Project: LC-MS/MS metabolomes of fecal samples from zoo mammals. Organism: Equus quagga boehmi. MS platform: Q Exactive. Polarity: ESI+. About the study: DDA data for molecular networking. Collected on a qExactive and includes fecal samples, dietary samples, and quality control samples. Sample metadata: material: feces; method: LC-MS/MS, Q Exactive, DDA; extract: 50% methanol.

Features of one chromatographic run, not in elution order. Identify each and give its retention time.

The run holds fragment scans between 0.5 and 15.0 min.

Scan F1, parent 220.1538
72.044	51	C3H6NO+
84.081	84	C5H10N+
85.065	66	C5H9O+
100.076	88	C5H10NO+
101.060	163	C5H9O2+
102.055	149	C4H8NO2+
107.960	28
112.076	269	C6H10NO+
128.071	33
128.107	28
130.087	54	C6H12NO2+ (loss of C4H10O2)
138.091	28
145.050	82
146.118	32
149.012	58
156.102	902	C8H14NO2+ (loss of C2H8O2)
174.113	347	C8H16NO3+ (loss of C2H6O)
174.149	999	C9H20NO2+ (loss of CH2O2)
184.097	163
189.992	31
192.123	136	C8H18NO4+ (loss of C2H4)
202.107	607
202.145	29
220.154	606	precursor
Interpretation: Likely formula C10H21NO4 ([M+H]+, ion C10H22NO4+). (p = 0.96). Observed at 2.2 min.

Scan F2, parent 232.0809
70.065	26
81.033	21
82.065	77	C5H8N+
88.076	21
96.081	23
114.055	34
116.070	39
124.076	33
128.070	999	C6H10NO2+
140.071	30
142.086	120	C7H12NO2+ (loss of C2H2O4)
156.066	28
158.081	32
168.065	83	C8H10NO3+ (loss of CH2O2 + H2O)
168.102	94
170.081	143	C8H12NO3+ (loss of CH2O3)
172.060	69	C7H10NO4+ (loss of C2H4O2)
172.096	32
186.077	183	C8H12NO4+ (loss of CH2O2)
186.112	83
188.092	119	C8H14NO4+ (loss of CO2)
196.061	25
196.096	41
214.071	154	C9H12NO5+ (loss of H2O)
214.105	56
232.081	139	precursor
Interpretation: Likely formula C9H13NO6 ([M+H]+, ion C9H14NO6+). Class: Carboxylic acids and derivatives. (p = 0.91). Observed at 0.7 min.

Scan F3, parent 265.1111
70.065	36
84.044	34
84.081	29
85.029	26
86.060	50	C4H8NO+
88.039	28
95.060	46	C5H7N2+
97.028	34
102.055	37
116.070	31
122.071	999	C6H8N3+
126.055	37
132.066	46
134.044	22
138.055	29
144.048	231	C6H10NOS+
144.066	35
156.065	32
168.065	29
186.076	54
200.091	43
218.102	113
219.105	33
228.086	63
228.123	24
228.979	24
246.097	140
246.133	49
247.097	41
265.110	28	precursor
Interpretation: Ion formula C12H17N4OS+; adduct and structure open. Class: Diazines. (p = 0.98). Observed at 0.7 min.

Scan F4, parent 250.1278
87.044	21
100.076	999	C5H10NO+
101.060	116	C5H9O2+
118.086	98	C5H12NO2+
132.066	52	C5H10NO3+
149.012	40
214.108	179	C10H16NO4+ (loss of 2 H2O)
232.118	569	C10H18NO5+ (loss of H2O)
250.126	68	precursor
Interpretation: Ion formula C10H20NO6+; adduct and structure open. (p = 0.99). Observed at 2.2 min.

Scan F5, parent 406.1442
87.055	20
129.066	243	C5H9N2O2+
181.061	44	C8H9N2O3+
227.066	420	C9H11N2O5+
244.093	337	C9H14N3O5+
316.113	25
370.123	118	C15H20N3O8+ (loss of 2 H2O)
371.107	74	C15H19N2O9+ (loss of H2O + NH3)
388.134	999	C15H22N3O9+ (loss of H2O)
389.117	24
406.144	178	precursor
Interpretation: Tentative composition C15H24N3O10+. (p = 0.83). Observed at 0.7 min.

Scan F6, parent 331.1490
70.065	61	C4H8N+
72.081	67	C4H10N+
84.045	83	C4H6NO+
84.081	83	C5H10N+
85.065	66	C5H9O+
101.060	264	C5H9O2+
114.091	85	C6H12NO+
116.070	296	C5H10NO2+
128.071	236	C6H10NO2+
129.101	62	C6H13N2O+
136.062	291
140.071	326	C7H10NO2+
158.081	223	C7H12NO3+
170.081	430	C8H12NO3+
173.092	346	C7H13N2O3+
189.944	60
192.982	53
214.071	68	C9H12NO5+
224.091	90	C11H14NO4+
236.092	871	C12H14NO4+ (loss of C2H9NO3)
240.087	91	C11H14NO5+ (loss of C3H9NO2)
241.118	302	C11H17N2O4+ (loss of C3H6O3)
253.117	451	C12H17N2O4+ (loss of C2H6O3)
254.102	999	C12H16NO5+ (loss of C2H7NO2)
271.128	252	C12H19N2O5+ (loss of C2H4O2)
277.118	122	C14H17N2O4+ (loss of 3 H2O)
278.101	112	C14H16NO5+ (loss of 2 H2O + NH3)
285.113	55
285.143	98	C13H21N2O5+ (loss of CH2O2)
287.161	64	C13H23N2O5+ (loss of CO2)
295.128	659	C14H19N2O5+ (loss of 2 H2O)
296.113	402	C14H18NO6+ (loss of H2O + NH3)
308.899	107
313.138	415	C14H21N2O6+ (loss of H2O)
314.123	423	C14H20NO7+ (loss of NH3)
331.150	968	precursor
Interpretation: Likely formula C14H22N2O7 ([M+H]+, ion C14H23N2O7+). (p = 0.76). Observed at 2.2 min.

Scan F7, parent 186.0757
98.060	14
104.107	26
109.052	24
113.034	14
122.060	684	C7H8NO+ (loss of CH2O2 + H2O)
125.071	27
126.055	29	C6H8NO2+ (loss of C2H4O2)
138.055	379	C7H8NO2+ (loss of CH4O2)
140.045	48
144.065	37	C6H10NO3+ (loss of C2H2O)
150.055	182	C8H8NO2+ (loss of 2 H2O)
168.065	355	C8H10NO3+ (loss of H2O)
186.076	999	precursor
Interpretation: Ion formula C8H12NO4+; adduct and structure open. (p = 0.98). Observed at 0.7 min.

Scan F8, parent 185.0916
57.034	28
69.034	28
71.049	24
81.045	24
84.960	63
94.065	27
107.060	97	C6H7N2+ (loss of C2H6O3)
112.028	46
118.017	36
119.036	355	C7H5NO+•
120.068	30
121.076	144	C7H9N2+ (loss of CH2O2 + H2O)
123.055	27
125.071	38
127.022	123
128.041	63
137.071	185	C7H9N2O+ (loss of CH4O2)
138.055	25
139.086	20
142.086	26
143.919	96
147.049	40
149.071	672	C8H9N2O+ (loss of 2 H2O)
161.930	35
162.989	66
163.018	28
164.985	32
166.050	97
167.081	999	C8H11N2O2+ (loss of H2O)
185.092	997	precursor
Interpretation: Likely formula C8H12N2O3 ([M+H]+, ion C8H13N2O3+). Class: Diazines. (p = 0.90). Observed at 1.7 min.

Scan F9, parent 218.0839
70.065	12
73.011	71	C3H5S+
74.060	22	C3H8NO+
79.054	46	C6H7+
81.000	538	CH5O2S+
81.070	47	C6H9+
82.065	63	C5H8N+
84.081	23	C5H10N+
87.044	14
93.070	131	C7H9+
95.086	27	C7H11+
96.081	48	C6H10N+
97.101	13
114.055	32	C5H8NO2+
116.071	39	C5H10NO2+
121.101	88	C9H13+ (loss of H3NO3S)
126.055	25	C6H8NO2+ (loss of C3H8OS)
128.071	147	C6H10NO2+ (loss of C3H6OS)
131.001	48
138.091	13
138.128	325	C9H16N+ (loss of SO3)
142.087	30	C7H12NO2+ (loss of C2H4OS)
144.065	20
149.012	117
154.086	30	C8H12NO2+ (loss of CH4OS)
158.027	42	C6H8NO2S+ (loss of C3H8O)
158.081	36	C7H12NO3+ (loss of C2H4S)
172.061	44
172.079	185	C8H14NOS+ (loss of CH2O2)
172.097	114	C8H14NO3+ (loss of CH2S)
177.007	73
200.056	12
200.074	24	C9H14NO2S+ (loss of H2O)
200.092	37
200.128	36
218.085	999	precursor
Interpretation: Likely formula C9H15NO3S ([M+H]+, ion C9H16NO3S+). (p = 0.74). Observed at 0.8 min.

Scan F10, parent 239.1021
72.937	46
84.044	30
89.060	119	C4H9O2+
90.948	86
105.034	61	C7H5O+
107.950	56
110.060	130	C6H8NO+
125.961	93
128.071	321	C6H10NO2+
129.055	999	C6H9O3+
130.058	129
145.966	75
149.961	145
151.087	122	C8H11N2O+ (loss of C3H4O3)
151.977	130
163.976	171
164.985	214
167.994	47
177.992	834
178.050	30
178.086	212	C10H12NO2+ (loss of CH3NO2)
178.994	131
179.082	465	C9H11N2O2+ (loss of C2H4O2)
179.972	55
192.088	545
193.095	168
194.081	406	C10H12NO3+ (loss of CH3NO)
195.113	59	C10H15N2O2+ (loss of CO2)
203.082	61	C11H11N2O2+ (loss of 2 H2O)
208.002	53
211.108	247	C10H15N2O3+ (loss of CO)
220.082	52
221.092	270	C11H13N2O3+ (loss of H2O)
222.040	77
222.075	225	C11H12NO4+ (loss of NH3)
239.102	630	precursor
Interpretation: Ion formula C11H15N2O4+; adduct and structure open. (p = 0.91). Observed at 2.2 min.
Chance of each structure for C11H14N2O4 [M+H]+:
  4-AHCP, NC(CC1=CCCCc2o[nH]c(=O)c21)C(=O)O 0.10
  none of these 0.90

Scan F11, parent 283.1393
69.070	32
70.065	999	C4H8N+
81.070	44	C6H9+
84.081	23
87.044	35
94.065	39
95.060	43	C5H7N2+
95.085	33
101.060	24
107.086	21
110.060	33
111.055	38
112.087	442	C5H10N3+
120.044	43	C7H6NO+
134.096	223	C9H12N+
135.055	26
149.132	23
152.057	30
161.107	92	C10H13N2+
162.091	183	C10H12NO+
176.118	80	C10H14N3+
178.086	44	C10H12NO2+
204.113	97	C11H14N3O+ (loss of CH5NO3)
205.096	71	C11H13N2O2+ (loss of CH6N2O2)
206.081	201	C11H12NO3+ (loss of CH7N3O)
220.061	23
223.107	36
225.089	27
233.757	22
237.066	27
237.088	38
238.071	32
248.104	179	C12H14N3O3+ (loss of H2O + NH3)
265.085	28
265.129	658	C12H17N4O3+ (loss of H2O)
266.064	22
Interpretation: Likely formula C12H18N4O4 ([M+H]+, ion C12H19N4O4+). (p = 0.92). Observed at 2.1 min.
Chance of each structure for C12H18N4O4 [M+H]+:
  N=C(N)NCCCC(C(=O)O)n1c(C=O)ccc1CO (in silico) 0.13
  NC(N)=NCCCC(N=Cc1ccc(CO)o1)C(=O)O 0.09
  none of these 0.78

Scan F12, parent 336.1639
75.957	20
77.947	25
77.951	24
85.065	32
101.060	30
129.054	24
148.097	283	C6H14NO3+
205.039	33
216.245	23
223.078	30
230.138	32
261.285	27
276.144	816	C12H22NO6+ (loss of C2H4O2)
290.159	96
336.165	999	precursor
Interpretation: Ion formula C14H26NO8+; adduct and structure open. (p = 0.97). Observed at 1.6 min.

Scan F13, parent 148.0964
55.055	22
57.034	171	C3H5O+ (loss of C3H9NO2)
60.045	25
67.054	67	C5H7+ (loss of CH7NO3)
70.065	50	C4H8N+ (loss of C2H6O3)
71.049	83	C4H7O+ (loss of C2H7NO2)
73.065	24
74.024	29
74.060	27
75.044	145	C3H7O2+ (loss of C3H7NO)
84.044	192	C4H6NO+ (loss of C2H8O2)
84.081	102	C5H10N+ (loss of CH2O2 + H2O)
85.065	999	C5H9O+ (loss of CH5NO2)
87.044	81	C4H7O2+ (loss of C2H7NO)
88.039	77	C3H6NO2+ (loss of C3H8O)
88.076	145	C4H10NO+ (loss of C2H4O2)
89.023	30
95.049	24
102.055	166	C4H8NO2+ (loss of C2H6O)
102.091	278	C5H12NO+ (loss of CH2O2)
103.023	29
106.050	42	C3H8NO3+ (loss of C3H6)
112.028	265
112.076	130	C6H10NO+ (loss of 2 H2O)
113.060	88	C6H9O2+ (loss of H2O + NH3)
121.033	85
130.050	88
130.086	122	C6H12NO2+ (loss of H2O)
131.070	96	C6H11O3+ (loss of NH3)
148.097	681	precursor
Interpretation: Ion formula C6H14NO3+; adduct and structure open. (p = 1.00). Observed at 0.7 min.

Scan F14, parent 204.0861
60.045	41	C2H6NO+
70.065	118	C4H8N+
84.044	51	C4H6NO+
84.081	79	C5H10N+
86.060	36
87.044	48	C4H7O2+
88.039	37
98.060	50	C5H8NO+
100.075	37
101.059	41	C5H9O2+
102.091	48	C5H12NO+
104.070	41	C4H10NO2+
112.076	61	C6H10NO+ (loss of C2H4O4)
114.055	72	C5H8NO2+ (loss of C3H6O3)
116.071	177	C5H10NO2+ (loss of C3H4O3)
117.066	68
126.055	101	C6H8NO2+ (loss of C2H6O3)
128.071	89	C6H10NO2+ (loss of C2H4O3)
129.102	67
130.087	76	C6H12NO2+ (loss of C2H2O3)
138.055	88	C7H8NO2+ (loss of CH6O3)
140.071	191	C7H10NO2+ (loss of CH2O2 + H2O)
140.107	44
142.086	56	C7H12NO2+ (loss of CH2O3)
143.090	68
144.066	697	C6H10NO3+ (loss of C2H4O2)
144.102	108
158.081	999	C7H12NO3+ (loss of CH2O2)
158.117	105
168.065	47	C8H10NO3+ (loss of 2 H2O)
168.102	48
186.075	118	C8H12NO4+ (loss of H2O)
186.113	122
204.085	570	precursor
Interpretation: Ion formula C8H14NO5+; adduct and structure open. (p = 1.00). Observed at 0.7 min.

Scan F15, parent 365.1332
119.136	39
120.043	42
130.065	201	C9H8N+
138.055	218	C7H8NO2+
144.102	38
146.060	48	C9H8NO+
154.050	57	C7H8NO3+
156.065	205	C7H10NO3+
157.076	153	C10H9N2+
166.050	89	C8H8NO3+
171.920	43
175.087	59	C10H11N2O+
184.061	500	C8H10NO4+
202.071	221	C8H12NO5+
203.081	999	C11H11N2O2+
218.066	92	C8H12NO6+
221.897	34
226.086	68	C14H12NO2+
231.075	79	C12H11N2O3+
245.091	245	C13H13N2O3+
253.097	201	C15H13N2O2+
299.102	320	C16H15N2O4+ (loss of CH6O3)
319.128	60	C16H19N2O5+ (loss of CH2O2)
329.111	147
347.124	395	C17H19N2O6+ (loss of H2O)
358.040	46
365.134	512	precursor
Interpretation: Tentative composition C17H21N2O7+. (p = 0.73). Observed at 2.1 min.

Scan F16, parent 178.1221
55.935	16
57.034	7
58.065	122	C3H8N+
59.073	8
60.045	14	C2H6NO+
71.929	15
72.937	31
75.044	7
88.021	11
89.940	9
90.948	38
91.054	53	C7H7+ (loss of C4H9NO)
104.039	10
105.935	7
105.963	26
107.950	9
112.028	18
116.071	7
119.049	265	C8H7O+ (loss of C3H9N)
120.014	13
129.971	9
131.951	9
132.065	13
132.102	9
133.034	21
136.097	10
146.974	25
147.982	9
149.961	20
151.976	10
154.968	9
156.051	29
160.097	16
160.953	10
164.985	33
178.122	999	precursor
Interpretation: Likely formula C11H15NO ([M+H]+, ion C11H16NO+). (p = 0.93). Observed at 0.7 min.

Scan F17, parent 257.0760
98.060	22
128.071	63	C6H10NO2+
141.066	100	C6H9N2O2+
152.071	54	C8H10NO2+
154.086	65	C8H12NO2+
180.065	161	C9H10NO3+ (loss of CH3NO3)
194.081	97
195.040	66	C8H7N2O4+ (loss of C2H6O2)
196.023	115	C8H6NO5+ (loss of C2H7NO)
204.065	22
210.112	56
211.072	30
212.054	28
222.076	129
238.034	153
238.071	27
239.038	118
239.066	520	C10H11N2O5+ (loss of H2O)
239.103	54
240.050	999	C10H10NO6+ (loss of NH3)
257.076	72	precursor
Interpretation: Tentative composition C10H13N2O6+. (p = 0.79). Observed at 2.1 min.
